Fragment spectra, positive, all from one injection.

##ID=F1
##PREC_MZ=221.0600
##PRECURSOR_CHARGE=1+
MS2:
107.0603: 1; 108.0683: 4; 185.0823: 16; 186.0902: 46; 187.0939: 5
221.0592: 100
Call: Likely formula C10H9ClN4 ([M+H]+, ion C10H10ClN4+). Confidence 0.98. RT 123 s.
Annotated peaks: 221.0592: C10H10ClN4+ precursor; 186.0902: C10H10N4+•; 185.0823: C10H9N4+ (HCl lost)
Possible structures for C10H9ClN4 [M+H]+ (probability): 4-N-(6-chloropyridazin-3-yl)benzene-1,4-diamine, Nc1ccc(Nc2ccc(Cl)nn2)cc1: 0.25; 4-N-(5-chloropyrimidin-2-yl)benzene-1,4-diamine, Nc1ccc(Nc2ncc(Cl)cn2)cc1: 0.04; Nc1ccc(Nc2nccc(Cl)n2)cc1 (in silico): 0.03; none of these: 0.68

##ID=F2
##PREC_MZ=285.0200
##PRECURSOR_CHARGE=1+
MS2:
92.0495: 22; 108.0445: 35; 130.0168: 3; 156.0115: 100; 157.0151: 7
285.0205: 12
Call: Level 2: Sulfachloropyridazine | C10H9ClN4O2S | [M+H]+ | Nc1ccc(S(=O)(=O)Nc2ccc(Cl)nn2)cc1 Ambiguous: Sulfaclozine (Nc1ccc(S(=O)(=O)Nc2cncc(Cl)n2)cc1) fits too. RT 124 s.
Annotated peaks: 285.0205: C10H10ClN4O2S+ precursor; 156.0115: C6H6NO2S+ (C4H4ClN3 lost); 130.0168: C4H5ClN3+ (C6H5NO2S lost); 108.0445: C6H6NO+ (C4H4ClN3OS lost); 92.0495: C6H6N+ (C4H4ClN3O2S lost)

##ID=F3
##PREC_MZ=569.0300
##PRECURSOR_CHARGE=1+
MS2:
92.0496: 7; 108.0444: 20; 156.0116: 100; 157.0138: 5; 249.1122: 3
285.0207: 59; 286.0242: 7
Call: The ion is C20H19Cl2N8O4S2+. Confidence 1.00. RT 125 s.
Annotated peaks: 108.0444: C6H6NO+; 92.0496: C6H6N+

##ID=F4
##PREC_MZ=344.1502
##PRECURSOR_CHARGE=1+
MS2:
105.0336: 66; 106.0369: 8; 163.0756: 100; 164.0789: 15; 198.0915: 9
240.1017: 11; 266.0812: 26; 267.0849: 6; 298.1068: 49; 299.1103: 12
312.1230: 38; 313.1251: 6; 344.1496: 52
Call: Likely formula C19H21NO5 ([M+H]+, ion C19H22NO5+). Confidence 0.95. RT 130 s.
Annotated peaks: 344.1496: C19H22NO5+ precursor; 312.1230: C18H18NO4+ (CH4O lost); 298.1068: C17H16NO4+ (C2H6O lost); 266.0812: C16H12NO3+ (C3H10O2 lost); 240.1017: C15H14NO2+ (C4H8O3 lost); 198.0915: C13H12NO+ (C6H10O4 lost); 163.0756: C10H11O2+ (C9H11NO3 lost); 105.0336: C7H5O+

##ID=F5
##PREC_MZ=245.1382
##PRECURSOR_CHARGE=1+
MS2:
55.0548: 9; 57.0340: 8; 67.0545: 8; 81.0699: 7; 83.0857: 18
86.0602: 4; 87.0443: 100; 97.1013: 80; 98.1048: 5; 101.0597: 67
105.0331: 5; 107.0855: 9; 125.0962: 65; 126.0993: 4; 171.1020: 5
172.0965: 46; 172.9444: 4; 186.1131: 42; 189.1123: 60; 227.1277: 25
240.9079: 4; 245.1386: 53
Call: Best ion formula, uncertain: C12H21O5+. This ion alone may not settle the call. Confidence 0.88. RT 131 s.
Annotated peaks: 245.1386: C12H21O5+ precursor; 227.1277: C12H19O4+ (H2O lost); 189.1123: C9H17O4+ (C3H4O lost); 171.1020: C9H15O3+ (C3H6O2 lost); 125.0962: C8H13O+ (C4H8O4 lost); 107.0855: C8H11+ (C4H10O5 lost); 105.0331: C7H5O+ (C5H16O4 lost); 101.0597: C5H9O2+ (C7H12O3 lost); 97.1013: C7H13+ (C5H8O5 lost); 87.0443: C4H7O2+ (C8H14O3 lost); 83.0857: C6H11+ (C6H10O5 lost); 81.0699: C6H9+ (C6H12O5 lost); 67.0545: C5H7+ (C7H14O5 lost); 57.0340: C3H5O+ (C9H16O4 lost); 55.0548: C4H7+ (C8H14O5 lost)

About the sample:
Organism: Homo sapiens
MS platform: Q Exactive
Run type: standard
Method: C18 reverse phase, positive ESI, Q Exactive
Extract: ethanol-water (9:1)
Tags: SEED, untargeted metabolomics, fecal
Accession: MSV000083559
